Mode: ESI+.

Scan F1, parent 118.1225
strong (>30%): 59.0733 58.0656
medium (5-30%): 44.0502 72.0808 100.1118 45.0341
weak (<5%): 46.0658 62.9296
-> Ion formula C6H16NO+; adduct and structure open. Class: Organonitrogen compounds. It comes off at 1651 s.
Assigned peaks: 100.1118: C6H14N+ loss of H2O; 72.0808: C4H10N+ loss of C2H6O; 58.0656: C3H8N+ loss of C3H8O; 46.0658: C2H8N+ loss of C4H8O; 45.0341: C2H5O+ loss of C4H11N; 44.0502: C2H6N+ loss of C4H10O

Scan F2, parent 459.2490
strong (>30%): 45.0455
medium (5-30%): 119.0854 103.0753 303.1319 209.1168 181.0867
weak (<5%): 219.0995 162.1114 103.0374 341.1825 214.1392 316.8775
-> Unassigned. It comes off at 1681 s.

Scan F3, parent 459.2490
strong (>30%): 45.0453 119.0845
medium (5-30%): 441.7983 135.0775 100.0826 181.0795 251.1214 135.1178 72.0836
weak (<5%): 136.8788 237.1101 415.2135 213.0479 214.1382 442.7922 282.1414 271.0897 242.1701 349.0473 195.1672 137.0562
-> No annotation. It comes off at 1683 s.

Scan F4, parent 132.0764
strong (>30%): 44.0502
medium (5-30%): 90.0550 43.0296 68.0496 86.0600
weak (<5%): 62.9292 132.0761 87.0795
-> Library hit: Creatine; C4H9N3O2; [M+H]+; CN(CC(=O)O)C(=N)N. Class: Organic acids and derivatives / Carboxylic acids and derivatives. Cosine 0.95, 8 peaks. It comes off at 1687 s.
Assigned peaks: 132.0761: precursor; 90.0550: C3H8NO2+ loss of CH2N2; 44.0502: C2H6N+ loss of C2H4N2O2

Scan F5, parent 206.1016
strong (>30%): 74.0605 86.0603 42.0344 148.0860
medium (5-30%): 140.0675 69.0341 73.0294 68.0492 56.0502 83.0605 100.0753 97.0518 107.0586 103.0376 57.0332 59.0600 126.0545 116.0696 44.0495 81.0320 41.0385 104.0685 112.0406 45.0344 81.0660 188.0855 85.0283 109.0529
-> Ion formula C8H16NO5+; adduct and structure open. It comes off at 1699 s.
Assigned peaks: 126.0545: C6H8NO2+ loss of C2H8O3; 116.0696: C5H10NO2+ loss of C3H6O3; 100.0753: C5H10NO+ loss of C3H6O4; 86.0603: C4H8NO+ loss of C4H8O4; 85.0283: C4H5O2+ loss of C4H11NO3; 74.0605: C3H8NO+ loss of C5H8O4; 69.0341: C4H5O+ loss of C4H11NO4; 68.0492: C4H6N+ loss of C4H10O5; 57.0332: C3H5O+ loss of C5H11NO4; 56.0502: C3H6N+ loss of C5H10O5; 45.0344: C2H5O+ loss of C6H11NO4; 44.0495: C2H6N+ loss of C6H10O5; 42.0344: C2H4N+ loss of C6H12O5; 41.0385: C3H5+ loss of C5H11NO5

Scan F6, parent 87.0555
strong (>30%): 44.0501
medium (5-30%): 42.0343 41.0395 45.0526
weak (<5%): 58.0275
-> Ion C3H7N2O+, likely [M+H]+ of C3H6N2O; structure open. It comes off at 1703 s.
Assigned peaks: 44.0501: C2H6N+ loss of HNCO; 42.0343: C2H4N+ loss of CH3NO
Structure candidates for C3H6N2O [M+H]+, most likely first: 1-methyl-1,3-diazetidin-2-one, CN1CNC1=O (18%); 2-Imidazolidinone, O=C1NCCN1 (11%); not listed (71%)

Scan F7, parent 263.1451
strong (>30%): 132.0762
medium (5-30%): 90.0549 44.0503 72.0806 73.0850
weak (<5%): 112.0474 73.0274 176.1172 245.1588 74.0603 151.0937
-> Ion formula C8H19N6O4+; adduct and structure open. Class: Carboxylic acids and derivatives. It comes off at 1707 s.
Assigned peaks: 132.0762: C4H10N3O2+ loss of C4H9N3O2; 90.0549: C3H8NO2+ loss of C5H11N5O2; 72.0806: C4H10N+ loss of C4H9N5O4; 44.0503: C2H6N+

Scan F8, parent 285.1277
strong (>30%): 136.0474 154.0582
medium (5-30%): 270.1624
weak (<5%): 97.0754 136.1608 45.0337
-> Ion formula C8H18N6NaO4+; adduct and structure open. This ion alone may not settle the call. It comes off at 1709 s.
Assigned peaks: 154.0582: C4H9N3NaO2+ loss of C4H9N3O2; 136.0474: C4H7N3NaO+ loss of C4H11N3O3; 97.0754: C5H9N2+ loss of C3H9N4NaO4

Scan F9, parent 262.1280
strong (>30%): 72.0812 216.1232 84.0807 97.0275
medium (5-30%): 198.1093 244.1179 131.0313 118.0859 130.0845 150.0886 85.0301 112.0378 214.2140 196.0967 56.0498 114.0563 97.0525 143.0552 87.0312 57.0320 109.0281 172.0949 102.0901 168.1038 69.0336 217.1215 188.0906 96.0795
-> Ion formula C11H20NO6+; adduct and structure open. Class: Carboxylic acids and derivatives. It comes off at 1716 s.
Assigned peaks: 244.1179: C11H18NO5+ loss of H2O; 216.1232: C10H18NO4+ loss of CH2O2; 196.0967: C10H14NO3+ loss of CH6O3; 188.0906: C8H14NO4+ loss of C3H6O2; 118.0859: C5H12NO2+ loss of C6H8O4; 109.0281: C6H5O2+ loss of C5H15NO4; 97.0275: C5H5O2+ loss of C6H15NO4; 84.0807: C5H10N+ loss of C6H10O6; 72.0812: C4H10N+ loss of C7H10O6; 69.0336: C4H5O+ loss of C7H15NO5; 56.0498: C3H6N+
Structure candidates for C11H21NO7 [M+H-H2O]+, most likely first: N-(1-Deoxy-1-fructosyl)valine, CC(C)C(NCC1(O)OC(CO)C(O)C1O)C(=O)O (15%); CC(C)C(NCC(=O)C(O)C(O)C(O)CO)C(=O)O (10%); N-(1-deoxy-fructopyranos-1-yl)-valine betaine, CC(C)C(NCC1(O)OCC(O)C(O)C1O)C(=O)O (4%); not listed (71%)

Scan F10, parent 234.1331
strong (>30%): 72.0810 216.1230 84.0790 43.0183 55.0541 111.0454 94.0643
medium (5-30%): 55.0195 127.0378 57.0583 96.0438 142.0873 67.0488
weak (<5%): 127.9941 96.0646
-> Ion formula C10H20NO5+; adduct and structure open. It comes off at 1737 s.
Assigned peaks: 216.1230: C10H18NO4+ loss of H2O; 127.0378: C6H7O3+ loss of C4H13NO2; 96.0438: C5H6NO+ loss of C5H14O4; 94.0643: C6H8N+ loss of C4H12O5; 72.0810: C4H10N+ loss of C6H10O5; 55.0541: C4H7+ loss of C6H13NO5; 43.0183: C2H3O+ loss of C8H17NO4

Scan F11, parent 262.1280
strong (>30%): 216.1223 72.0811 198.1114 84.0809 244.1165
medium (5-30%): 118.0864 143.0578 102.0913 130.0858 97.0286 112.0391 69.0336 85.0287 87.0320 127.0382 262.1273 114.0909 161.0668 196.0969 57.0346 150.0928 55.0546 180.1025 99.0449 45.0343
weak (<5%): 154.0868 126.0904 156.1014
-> Ion formula C11H20NO6+; adduct and structure open. Class: Carboxylic acids and derivatives. It comes off at 1750 s.
Assigned peaks: 262.1273: precursor; 244.1165: C11H18NO5+ loss of H2O; 216.1223: C10H18NO4+ loss of CH2O2; 198.1114: C10H16NO3+ loss of CH2O2 + H2O; 196.0969: C10H14NO3+ loss of CH6O3; 180.1025: C10H14NO2+ loss of CH6O4; 156.1014: C8H14NO2+ loss of C3H6O4; 154.0868: C8H12NO2+ loss of C3H8O4; 130.0858: C6H12NO2+ loss of C5H8O4; 127.0382: C6H7O3+ loss of C5H13NO3; 126.0904: C7H12NO+ loss of C4H8O5; 118.0864: C5H12NO2+ loss of C6H8O4; 114.0909: C6H12NO+ loss of C5H8O5; 112.0391: C5H6NO2+ loss of C6H14O4; 102.0913: C5H12NO+ loss of C6H8O5; 99.0449: C5H7O2+ loss of C6H13NO4; 97.0286: C5H5O2+ loss of C6H15NO4; 85.0287: C4H5O2+ loss of C7H15NO4; 84.0809: C5H10N+ loss of C6H10O6; 72.0811: C4H10N+ loss of C7H10O6; 69.0336: C4H5O+ loss of C7H15NO5; 55.0546: C4H7+; 45.0343: C2H5O+

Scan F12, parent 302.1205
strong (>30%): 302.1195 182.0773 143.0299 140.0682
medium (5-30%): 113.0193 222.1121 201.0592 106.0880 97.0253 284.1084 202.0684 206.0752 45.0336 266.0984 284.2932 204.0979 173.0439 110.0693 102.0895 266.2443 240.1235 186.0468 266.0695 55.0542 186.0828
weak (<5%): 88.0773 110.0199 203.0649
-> Ion C11H21NNaO7+, likely [M+Na]+ of C11H21NO7; structure open. It comes off at 1756 s.
Assigned peaks: 302.1195: precursor; 284.1084: C11H19NNaO6+ loss of H2O; 202.0684: C6H13NNaO5+ loss of C5H8O2; 173.0439: C7H9O5+ loss of C4H12NNaO2; 140.0682: C5H11NNaO2+ loss of C6H10O5; 97.0253: C3H6NaO2+; 55.0542: C4H7+; 45.0336: C2H5O+
Structure candidates for C11H21NO7 [M+Na]+, most likely first: CC(C)C(NC(C=O)C(O)C(O)C(O)CO)C(=O)O (12%); N-(1-deoxy-fructopyranos-1-yl)-valine betaine, CC(C)C(NCC1(O)OCC(O)C(O)C1O)C(=O)O (5%); not listed (83%)

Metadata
Source: Homo sapiens
Acquired on: 6545 Q-TOF LC/MS
Dose: 5 uL injection
Data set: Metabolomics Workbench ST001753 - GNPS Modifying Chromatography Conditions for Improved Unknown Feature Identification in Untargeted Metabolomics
